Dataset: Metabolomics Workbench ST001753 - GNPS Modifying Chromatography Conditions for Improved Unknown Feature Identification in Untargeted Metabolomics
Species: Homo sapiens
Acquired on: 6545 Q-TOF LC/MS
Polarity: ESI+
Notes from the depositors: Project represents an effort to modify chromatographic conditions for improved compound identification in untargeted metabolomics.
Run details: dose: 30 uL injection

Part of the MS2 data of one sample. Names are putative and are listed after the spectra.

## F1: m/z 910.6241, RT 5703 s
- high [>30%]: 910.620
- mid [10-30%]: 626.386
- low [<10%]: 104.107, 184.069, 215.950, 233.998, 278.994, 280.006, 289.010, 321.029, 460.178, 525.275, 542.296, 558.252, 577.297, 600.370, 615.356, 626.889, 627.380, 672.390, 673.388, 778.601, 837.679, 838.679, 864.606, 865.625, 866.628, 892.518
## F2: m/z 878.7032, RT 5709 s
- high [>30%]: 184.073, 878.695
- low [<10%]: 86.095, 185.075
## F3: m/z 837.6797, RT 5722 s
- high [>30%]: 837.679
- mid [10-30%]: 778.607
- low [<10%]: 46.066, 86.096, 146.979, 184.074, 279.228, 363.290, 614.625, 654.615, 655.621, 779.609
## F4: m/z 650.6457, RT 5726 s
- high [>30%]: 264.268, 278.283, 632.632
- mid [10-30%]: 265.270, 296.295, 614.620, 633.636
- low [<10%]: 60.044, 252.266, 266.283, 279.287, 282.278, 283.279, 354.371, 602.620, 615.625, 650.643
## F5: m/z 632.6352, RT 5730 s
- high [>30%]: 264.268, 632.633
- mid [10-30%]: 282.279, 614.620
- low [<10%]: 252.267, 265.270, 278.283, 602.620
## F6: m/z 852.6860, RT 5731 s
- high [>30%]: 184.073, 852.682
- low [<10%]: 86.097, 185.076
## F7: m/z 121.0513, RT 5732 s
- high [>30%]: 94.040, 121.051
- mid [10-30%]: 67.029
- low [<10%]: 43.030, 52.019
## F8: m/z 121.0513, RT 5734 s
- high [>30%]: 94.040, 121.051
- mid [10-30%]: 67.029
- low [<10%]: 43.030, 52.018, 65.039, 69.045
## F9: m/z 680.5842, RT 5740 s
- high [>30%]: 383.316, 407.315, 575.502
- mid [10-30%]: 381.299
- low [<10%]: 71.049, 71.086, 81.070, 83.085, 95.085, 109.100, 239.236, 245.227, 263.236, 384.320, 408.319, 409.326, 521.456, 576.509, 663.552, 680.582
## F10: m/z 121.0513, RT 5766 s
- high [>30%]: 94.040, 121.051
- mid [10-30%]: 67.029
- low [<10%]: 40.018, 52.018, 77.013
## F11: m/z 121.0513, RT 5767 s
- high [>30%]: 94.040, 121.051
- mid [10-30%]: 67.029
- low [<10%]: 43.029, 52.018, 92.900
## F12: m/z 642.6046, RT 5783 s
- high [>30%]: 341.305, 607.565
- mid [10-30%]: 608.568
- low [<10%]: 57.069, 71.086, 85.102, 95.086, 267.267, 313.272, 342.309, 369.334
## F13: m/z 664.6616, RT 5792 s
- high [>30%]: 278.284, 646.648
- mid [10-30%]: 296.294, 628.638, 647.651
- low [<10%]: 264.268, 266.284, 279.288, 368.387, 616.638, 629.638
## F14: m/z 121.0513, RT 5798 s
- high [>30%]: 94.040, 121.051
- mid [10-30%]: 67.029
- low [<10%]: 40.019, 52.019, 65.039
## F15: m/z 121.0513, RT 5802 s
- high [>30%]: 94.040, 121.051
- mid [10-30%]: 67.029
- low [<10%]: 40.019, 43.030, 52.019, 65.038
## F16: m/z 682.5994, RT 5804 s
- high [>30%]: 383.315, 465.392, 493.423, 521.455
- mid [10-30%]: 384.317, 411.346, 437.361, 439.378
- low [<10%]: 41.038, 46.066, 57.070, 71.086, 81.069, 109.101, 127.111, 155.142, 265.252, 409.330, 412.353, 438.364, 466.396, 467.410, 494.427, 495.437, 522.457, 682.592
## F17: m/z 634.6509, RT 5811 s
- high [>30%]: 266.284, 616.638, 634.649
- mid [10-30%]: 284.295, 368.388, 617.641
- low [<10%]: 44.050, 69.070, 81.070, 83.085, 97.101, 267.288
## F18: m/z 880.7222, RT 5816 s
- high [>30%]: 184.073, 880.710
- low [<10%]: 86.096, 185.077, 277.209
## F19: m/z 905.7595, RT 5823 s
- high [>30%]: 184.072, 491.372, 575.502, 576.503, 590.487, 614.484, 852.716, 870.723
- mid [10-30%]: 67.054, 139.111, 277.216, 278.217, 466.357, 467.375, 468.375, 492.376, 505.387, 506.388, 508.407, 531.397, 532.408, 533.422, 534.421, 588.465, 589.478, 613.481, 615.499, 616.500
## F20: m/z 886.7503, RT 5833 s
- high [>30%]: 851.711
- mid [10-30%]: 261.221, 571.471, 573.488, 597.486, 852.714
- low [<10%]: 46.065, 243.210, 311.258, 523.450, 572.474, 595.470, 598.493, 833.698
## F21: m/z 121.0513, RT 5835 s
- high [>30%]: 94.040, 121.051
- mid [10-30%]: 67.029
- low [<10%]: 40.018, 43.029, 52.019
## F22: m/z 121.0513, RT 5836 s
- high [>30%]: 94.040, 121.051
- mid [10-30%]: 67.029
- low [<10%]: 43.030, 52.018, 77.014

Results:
F1 (910.6241): Unassigned.
F2 (878.7032): Level 3: PC O-44:5 | C52H96NO7P | [M+H]+. Only the total of carbons and double bonds is known.
F3 (837.6797): Likely formula C47H95N2O6P ([M+Na]+, ion C47H95N2NaO6P+). Likely class: Sphingolipids.
F4 (650.6457): Cer 42:1;O2, C42H83NO3, [M+H]+; ceramide by its class-specific fragments. Only the total of carbons and double bonds is known.
F5 (632.6352): Ion formula C42H82NO2+; adduct and structure open. Likely class: Sphingolipids.
F6 (852.6860): Likely formula C50H94NO7P ([M+H]+, ion C50H95NO7P+). Likely class: Glycerophospholipids. Confidence 0.95.
F7 (121.0513): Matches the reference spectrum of Purine. Formula C5H4N4, ion [M+H]+, structure c1ncc2nc[nH]c2n1. Belongs to Organoheterocyclic compounds / Imidazopyrimidines.
F8 (121.0513): Level 2: Purine | C5H4N4 | [M+H]+ | c1ncc2nc[nH]c2n1. Compound class: Organoheterocyclic compounds > Imidazopyrimidines.
F9 (680.5842): Likely formula C41H74O6 ([M+NH4]+, ion C41H78NO6+). Likely class: Glycerolipids.
F10 (121.0513): Main product ions: 94.040 C4H4N3+, 77.013 C4HN2+, 67.029 C3H3N2+, 52.018 C3H2N+, 40.018 C2H2N+. Purine, C5H4N4, [M+H]+, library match (level 2). SMILES c1ncc2nc[nH]c2n1 Stereochemistry is not determined. Belongs to Imidazopyrimidines.
F11 (121.0513): Fragments: 94.040 C4H4N3+, 67.029 C3H3N2+, 52.018 C3H2N+. [M+H]+, C5H4N4, [nH]1cnc2cncnc12, Purine [level 2]. Compound class: Imidazopyrimidines.
F12 (642.6046): DG 18:0_18:0, C39H76O5, [M+NH4]+; diacylglycerol by its class-specific fragments.
F13 (664.6616): Fragments: 646.648 C43H84NO2+, 278.284 C19H36N+. Likely formula C43H85NO3 ([M+H]+, ion C43H86NO3+). Likely class: Sphingolipids. Confidence 0.96.
F14 (121.0513): [M+H]+ of Purine (C5H4N4); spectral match. c12cncnc1[nH]cn2 A positional isomer or stereoisomer could give the same spectrum. (Organoheterocyclic compounds / Imidazopyrimidines)
F15 (121.0513): Putatively Purine (C5H4N4, [M+H]+): c1nc2cncnc2[nH]1. Class: Organoheterocyclic compounds > Imidazopyrimidines.
F16 (682.5994): Lipid: TG 38:1 (C41H76O6, [M+NH4]+). Only the total of carbons and double bonds is known.
F17 (634.6509): Ion formula C42H84NO2+; adduct and structure open. Confidence 1.00.
F18 (880.7222): Unassigned.
F19 (905.7595): Unassigned.
F20 (886.7503): Likely formula C55H96O7 ([M+NH4]+, ion C55H100NO7+). Likely class: Glycerolipids. Confidence 0.94.
F21 (121.0513): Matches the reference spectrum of Purine. Formula C5H4N4, ion [M+H]+, structure c1ncc2nc[nH]c2n1. Class: Organoheterocyclic compounds > Imidazopyrimidines.
F22 (121.0513): [M+H]+ of Purine (C5H4N4); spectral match. c1ncnc2[nH]cnc12. (Organoheterocyclic compounds / Imidazopyrimidines)
